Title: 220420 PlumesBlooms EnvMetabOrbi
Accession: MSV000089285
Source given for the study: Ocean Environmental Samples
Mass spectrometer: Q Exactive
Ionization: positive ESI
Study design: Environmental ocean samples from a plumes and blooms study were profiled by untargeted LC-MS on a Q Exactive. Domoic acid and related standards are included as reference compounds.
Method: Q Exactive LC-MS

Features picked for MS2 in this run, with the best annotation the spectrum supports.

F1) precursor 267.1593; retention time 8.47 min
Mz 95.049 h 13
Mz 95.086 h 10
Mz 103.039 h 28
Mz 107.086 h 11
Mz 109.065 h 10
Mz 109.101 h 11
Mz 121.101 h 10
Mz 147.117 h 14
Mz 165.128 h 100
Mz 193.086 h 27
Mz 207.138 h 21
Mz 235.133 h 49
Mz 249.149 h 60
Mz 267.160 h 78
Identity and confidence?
Composition C15H23O4+; not identified further.

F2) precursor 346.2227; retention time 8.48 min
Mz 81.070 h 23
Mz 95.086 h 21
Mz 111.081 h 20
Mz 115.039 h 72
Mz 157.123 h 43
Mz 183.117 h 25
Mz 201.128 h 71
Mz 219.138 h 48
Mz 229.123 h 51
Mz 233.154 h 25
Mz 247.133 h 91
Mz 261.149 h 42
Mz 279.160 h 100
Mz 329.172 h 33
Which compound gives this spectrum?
Ion C17H32NO6+, likely [M+NH4]+ of C17H28O6; structure open.

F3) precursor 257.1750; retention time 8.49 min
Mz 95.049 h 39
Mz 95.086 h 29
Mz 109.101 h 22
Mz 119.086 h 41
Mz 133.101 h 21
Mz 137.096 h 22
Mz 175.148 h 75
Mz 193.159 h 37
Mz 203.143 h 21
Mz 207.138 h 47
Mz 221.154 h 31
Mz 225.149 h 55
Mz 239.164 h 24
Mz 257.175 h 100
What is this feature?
Composition C14H25O4+; not identified further.

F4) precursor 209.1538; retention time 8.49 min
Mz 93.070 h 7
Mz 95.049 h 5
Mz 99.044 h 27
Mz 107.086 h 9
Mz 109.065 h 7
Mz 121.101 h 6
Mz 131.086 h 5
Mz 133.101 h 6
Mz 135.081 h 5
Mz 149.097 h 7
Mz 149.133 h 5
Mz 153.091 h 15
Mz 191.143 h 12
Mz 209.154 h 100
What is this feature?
Composition C13H21O2+; not identified further.

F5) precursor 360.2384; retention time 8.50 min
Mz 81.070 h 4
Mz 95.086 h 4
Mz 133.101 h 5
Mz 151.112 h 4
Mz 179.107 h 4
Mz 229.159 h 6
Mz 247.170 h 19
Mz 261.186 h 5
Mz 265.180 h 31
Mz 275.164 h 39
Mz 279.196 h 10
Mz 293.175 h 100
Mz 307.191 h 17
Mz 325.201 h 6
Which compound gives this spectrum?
Ion C18H34NO6+, likely [M+NH4]+ of C18H30O6; structure open.

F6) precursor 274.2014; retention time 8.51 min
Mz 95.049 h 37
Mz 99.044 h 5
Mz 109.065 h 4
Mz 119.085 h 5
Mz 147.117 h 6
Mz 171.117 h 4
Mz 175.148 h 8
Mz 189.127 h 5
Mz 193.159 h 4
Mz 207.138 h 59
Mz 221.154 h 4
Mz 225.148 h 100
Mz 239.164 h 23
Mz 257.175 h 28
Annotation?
Composition C14H28NO4+; not identified further.

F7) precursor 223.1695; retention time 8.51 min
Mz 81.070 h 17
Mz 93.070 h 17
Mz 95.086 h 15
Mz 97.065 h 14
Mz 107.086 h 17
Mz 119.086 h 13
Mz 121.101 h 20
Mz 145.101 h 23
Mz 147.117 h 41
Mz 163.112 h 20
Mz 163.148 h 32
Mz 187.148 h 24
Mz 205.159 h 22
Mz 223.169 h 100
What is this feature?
Composition C14H23O2+; not identified further.

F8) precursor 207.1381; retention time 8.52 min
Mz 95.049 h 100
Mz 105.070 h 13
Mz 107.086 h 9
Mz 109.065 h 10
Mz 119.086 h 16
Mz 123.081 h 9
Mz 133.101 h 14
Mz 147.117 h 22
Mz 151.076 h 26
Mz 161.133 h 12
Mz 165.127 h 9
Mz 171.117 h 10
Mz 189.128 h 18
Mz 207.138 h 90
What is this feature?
Composition C13H19O2+; not identified further. May be an in-source fragment of F3.

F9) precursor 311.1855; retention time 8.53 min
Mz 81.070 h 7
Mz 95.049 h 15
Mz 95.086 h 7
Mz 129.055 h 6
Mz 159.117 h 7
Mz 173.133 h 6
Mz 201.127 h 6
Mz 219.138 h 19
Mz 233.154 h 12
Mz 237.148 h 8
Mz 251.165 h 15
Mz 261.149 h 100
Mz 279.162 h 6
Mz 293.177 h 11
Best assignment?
Composition C17H27O5+; not identified further.

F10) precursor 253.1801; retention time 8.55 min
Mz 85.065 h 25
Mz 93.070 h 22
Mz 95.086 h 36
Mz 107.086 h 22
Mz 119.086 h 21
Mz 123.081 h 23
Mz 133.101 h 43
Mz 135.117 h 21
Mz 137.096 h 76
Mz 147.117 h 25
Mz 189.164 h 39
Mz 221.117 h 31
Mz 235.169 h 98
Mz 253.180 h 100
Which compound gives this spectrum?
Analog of 1,7,7-Trimethyl-1,2,3,3a,5a,6,7,8-Octahydrocyclopenta[c]pentalene-4-Carboxylic Acid (CC1CCC2C(C(=O)O)=CC3CC(C)(C)CC132); mass difference +18.0106, +H2O. That gives C15H25O3+. The link is tentative.

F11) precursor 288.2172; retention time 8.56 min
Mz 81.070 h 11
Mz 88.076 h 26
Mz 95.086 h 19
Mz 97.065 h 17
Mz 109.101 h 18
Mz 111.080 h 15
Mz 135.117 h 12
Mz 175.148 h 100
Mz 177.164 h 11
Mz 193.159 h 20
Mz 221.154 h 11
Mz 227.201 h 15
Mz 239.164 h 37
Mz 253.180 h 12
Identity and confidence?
Composition C15H30NO4+; not identified further.

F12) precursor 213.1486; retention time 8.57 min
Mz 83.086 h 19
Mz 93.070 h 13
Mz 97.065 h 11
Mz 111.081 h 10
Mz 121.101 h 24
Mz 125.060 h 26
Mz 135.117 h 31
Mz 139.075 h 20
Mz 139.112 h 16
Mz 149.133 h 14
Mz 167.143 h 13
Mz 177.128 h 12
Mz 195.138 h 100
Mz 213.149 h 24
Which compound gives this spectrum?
Ion C12H21O3+, likely [M+H]+ of C12H20O3; structure open.

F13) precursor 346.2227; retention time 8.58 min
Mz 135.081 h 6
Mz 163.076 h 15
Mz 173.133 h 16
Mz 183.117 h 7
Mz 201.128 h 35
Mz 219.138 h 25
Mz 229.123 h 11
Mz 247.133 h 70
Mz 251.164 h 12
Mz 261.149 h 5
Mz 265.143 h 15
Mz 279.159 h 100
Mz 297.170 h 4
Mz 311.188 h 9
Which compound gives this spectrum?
Ion C17H32NO6+, likely [M+NH4]+ of C17H28O6; structure open.

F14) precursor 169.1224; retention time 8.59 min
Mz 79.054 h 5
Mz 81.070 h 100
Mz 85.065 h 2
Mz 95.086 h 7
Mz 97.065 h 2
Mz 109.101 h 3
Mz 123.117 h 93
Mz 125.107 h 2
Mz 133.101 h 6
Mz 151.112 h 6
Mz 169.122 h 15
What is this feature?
Composition C10H17O2+; not identified further. May be an in-source fragment.

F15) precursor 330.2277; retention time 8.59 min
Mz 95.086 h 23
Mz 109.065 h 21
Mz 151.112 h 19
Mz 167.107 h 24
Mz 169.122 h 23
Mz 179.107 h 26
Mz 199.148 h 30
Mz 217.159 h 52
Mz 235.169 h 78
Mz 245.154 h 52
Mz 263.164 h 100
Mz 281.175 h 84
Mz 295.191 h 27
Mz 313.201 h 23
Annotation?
Composition C17H32NO5+; not identified further.

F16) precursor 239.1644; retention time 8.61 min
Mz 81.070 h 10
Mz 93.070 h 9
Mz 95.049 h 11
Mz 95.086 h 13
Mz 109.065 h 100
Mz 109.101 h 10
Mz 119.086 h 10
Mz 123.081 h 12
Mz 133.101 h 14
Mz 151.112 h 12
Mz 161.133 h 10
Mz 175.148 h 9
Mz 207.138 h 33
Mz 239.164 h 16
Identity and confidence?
Composition C14H23O3+; not identified further.

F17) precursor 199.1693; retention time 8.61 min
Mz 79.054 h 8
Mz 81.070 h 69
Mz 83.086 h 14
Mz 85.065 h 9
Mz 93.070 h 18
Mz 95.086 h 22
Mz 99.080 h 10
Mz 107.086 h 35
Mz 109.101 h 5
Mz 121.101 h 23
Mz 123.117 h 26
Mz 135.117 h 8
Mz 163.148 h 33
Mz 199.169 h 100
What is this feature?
Composition C12H23O2+; not identified further.

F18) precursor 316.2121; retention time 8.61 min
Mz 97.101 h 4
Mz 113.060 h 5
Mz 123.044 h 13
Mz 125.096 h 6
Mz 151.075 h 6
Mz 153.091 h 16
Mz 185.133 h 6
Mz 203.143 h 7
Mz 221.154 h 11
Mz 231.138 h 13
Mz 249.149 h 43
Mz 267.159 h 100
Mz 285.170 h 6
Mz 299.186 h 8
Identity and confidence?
Composition C16H30NO5+; not identified further.

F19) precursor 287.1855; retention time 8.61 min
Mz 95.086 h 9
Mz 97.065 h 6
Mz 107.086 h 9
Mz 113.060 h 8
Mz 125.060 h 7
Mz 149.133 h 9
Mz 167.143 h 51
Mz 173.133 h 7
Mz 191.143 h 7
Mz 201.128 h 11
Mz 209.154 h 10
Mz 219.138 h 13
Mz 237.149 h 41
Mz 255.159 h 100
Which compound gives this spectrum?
Ion C15H27O5+, likely [M+H]+ of C15H26O5; structure open.

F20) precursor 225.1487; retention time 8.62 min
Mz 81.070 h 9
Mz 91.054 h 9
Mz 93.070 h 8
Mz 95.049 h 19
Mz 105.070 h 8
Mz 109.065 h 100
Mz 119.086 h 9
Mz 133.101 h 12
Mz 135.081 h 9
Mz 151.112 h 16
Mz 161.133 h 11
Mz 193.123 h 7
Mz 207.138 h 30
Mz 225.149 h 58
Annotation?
Composition C13H21O3+; not identified further.

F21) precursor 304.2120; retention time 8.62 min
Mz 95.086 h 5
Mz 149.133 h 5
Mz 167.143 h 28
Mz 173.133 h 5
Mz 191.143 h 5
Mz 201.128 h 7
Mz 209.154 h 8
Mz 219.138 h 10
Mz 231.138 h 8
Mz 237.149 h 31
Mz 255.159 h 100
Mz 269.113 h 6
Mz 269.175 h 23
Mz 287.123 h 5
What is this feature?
Ion C15H30NO5+, likely [M+NH4]+ of C15H26O5; structure open.

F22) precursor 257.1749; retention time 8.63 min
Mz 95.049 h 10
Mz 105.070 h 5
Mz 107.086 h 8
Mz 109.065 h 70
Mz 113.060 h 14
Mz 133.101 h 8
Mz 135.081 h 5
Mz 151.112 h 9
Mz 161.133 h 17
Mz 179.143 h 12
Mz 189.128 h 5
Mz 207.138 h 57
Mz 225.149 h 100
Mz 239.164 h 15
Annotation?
Composition C14H25O4+; not identified further.

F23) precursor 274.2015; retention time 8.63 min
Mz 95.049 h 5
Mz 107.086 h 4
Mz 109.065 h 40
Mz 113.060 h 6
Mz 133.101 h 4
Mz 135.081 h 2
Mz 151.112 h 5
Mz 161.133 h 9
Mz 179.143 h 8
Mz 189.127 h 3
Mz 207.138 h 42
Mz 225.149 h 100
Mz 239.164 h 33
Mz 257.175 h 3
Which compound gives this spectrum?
Composition C14H28NO4+; not identified further.

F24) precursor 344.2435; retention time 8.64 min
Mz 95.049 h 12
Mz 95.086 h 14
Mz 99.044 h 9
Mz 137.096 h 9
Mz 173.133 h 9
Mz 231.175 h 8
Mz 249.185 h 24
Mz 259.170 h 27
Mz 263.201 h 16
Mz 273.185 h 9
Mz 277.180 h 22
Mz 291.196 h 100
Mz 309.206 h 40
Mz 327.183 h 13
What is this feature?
Ion C18H34NO5+, likely [M+NH4]+ of C18H30O5; structure open.

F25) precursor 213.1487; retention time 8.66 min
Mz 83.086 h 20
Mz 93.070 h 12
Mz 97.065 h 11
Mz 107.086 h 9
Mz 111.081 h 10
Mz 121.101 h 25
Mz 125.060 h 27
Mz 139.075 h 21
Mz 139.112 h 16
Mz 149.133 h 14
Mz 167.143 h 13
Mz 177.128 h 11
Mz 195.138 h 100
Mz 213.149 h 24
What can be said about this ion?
Composition C12H21O3+; not identified further.

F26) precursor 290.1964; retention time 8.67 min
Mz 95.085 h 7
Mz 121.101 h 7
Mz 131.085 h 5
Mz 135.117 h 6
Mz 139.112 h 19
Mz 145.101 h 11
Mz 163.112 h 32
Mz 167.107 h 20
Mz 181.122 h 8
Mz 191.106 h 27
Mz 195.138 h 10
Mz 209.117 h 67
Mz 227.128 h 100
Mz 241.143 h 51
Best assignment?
Composition C14H28NO5+; not identified further.

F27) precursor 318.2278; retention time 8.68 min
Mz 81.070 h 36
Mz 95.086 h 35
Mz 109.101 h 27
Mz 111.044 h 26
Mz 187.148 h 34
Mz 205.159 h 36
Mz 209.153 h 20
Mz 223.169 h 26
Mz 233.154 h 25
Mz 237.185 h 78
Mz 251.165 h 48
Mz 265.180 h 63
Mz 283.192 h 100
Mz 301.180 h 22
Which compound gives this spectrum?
Ion C16H32NO5+, likely [M+NH4]+ of C16H28O5; structure open.
Structure candidates for C16H28O5 [M+NH4]+, most likely first: 0.07 O=C(O)CCCCCCCCCCCC(=O)CCC(=O)O (in silico); 0.06 3-oxohexadecanedioic acid, O=C(O)CCCCCCCCCCCCC(=O)CC(=O)O; 0.05 5-oxohexadecanedioic acid, O=C(O)CCCCCCCCCCC(=O)CCCC(=O)O; 0.82 something else

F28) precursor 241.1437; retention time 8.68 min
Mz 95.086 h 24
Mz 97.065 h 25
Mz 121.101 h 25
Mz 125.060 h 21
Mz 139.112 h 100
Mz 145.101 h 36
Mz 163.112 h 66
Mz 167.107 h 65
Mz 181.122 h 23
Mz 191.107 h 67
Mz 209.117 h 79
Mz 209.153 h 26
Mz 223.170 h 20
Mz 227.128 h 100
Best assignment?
Composition C13H21O4+; not identified further.

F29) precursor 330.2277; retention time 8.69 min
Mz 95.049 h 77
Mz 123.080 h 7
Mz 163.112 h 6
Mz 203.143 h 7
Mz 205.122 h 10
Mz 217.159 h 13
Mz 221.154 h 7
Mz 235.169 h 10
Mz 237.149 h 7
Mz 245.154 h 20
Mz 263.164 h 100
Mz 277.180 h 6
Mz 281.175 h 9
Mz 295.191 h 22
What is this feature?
Composition C17H32NO5+; not identified further.

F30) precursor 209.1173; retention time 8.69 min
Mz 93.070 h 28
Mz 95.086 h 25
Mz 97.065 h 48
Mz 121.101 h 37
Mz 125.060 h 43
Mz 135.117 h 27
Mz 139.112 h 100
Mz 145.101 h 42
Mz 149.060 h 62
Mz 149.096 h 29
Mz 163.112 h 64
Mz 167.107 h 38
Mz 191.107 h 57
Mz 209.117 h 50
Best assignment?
Composition C12H17O3+; not identified further. Possibly an in-source product of F26.

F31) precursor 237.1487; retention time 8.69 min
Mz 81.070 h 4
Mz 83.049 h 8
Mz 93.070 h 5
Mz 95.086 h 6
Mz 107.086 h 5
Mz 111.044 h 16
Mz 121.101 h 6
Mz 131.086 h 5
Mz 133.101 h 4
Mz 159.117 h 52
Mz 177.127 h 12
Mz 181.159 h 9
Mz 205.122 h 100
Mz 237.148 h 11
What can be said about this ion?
Composition C14H21O3+; not identified further.

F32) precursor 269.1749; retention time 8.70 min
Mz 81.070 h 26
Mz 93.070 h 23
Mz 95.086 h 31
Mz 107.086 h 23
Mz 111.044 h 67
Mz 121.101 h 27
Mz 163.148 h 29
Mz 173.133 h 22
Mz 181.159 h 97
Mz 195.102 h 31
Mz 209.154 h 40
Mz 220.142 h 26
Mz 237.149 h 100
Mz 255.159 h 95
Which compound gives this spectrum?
Composition C15H25O4+; not identified further.

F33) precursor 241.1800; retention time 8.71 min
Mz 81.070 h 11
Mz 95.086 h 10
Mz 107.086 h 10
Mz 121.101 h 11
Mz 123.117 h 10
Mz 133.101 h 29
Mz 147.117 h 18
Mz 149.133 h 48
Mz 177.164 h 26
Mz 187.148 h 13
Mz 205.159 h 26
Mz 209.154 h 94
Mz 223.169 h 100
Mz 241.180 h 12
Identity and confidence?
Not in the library, but it fragments like FA 18:2;O offset by -56.0626 = -C4H8. So [M+H]+ of C14H24O3. The formula is firmer than the structure.
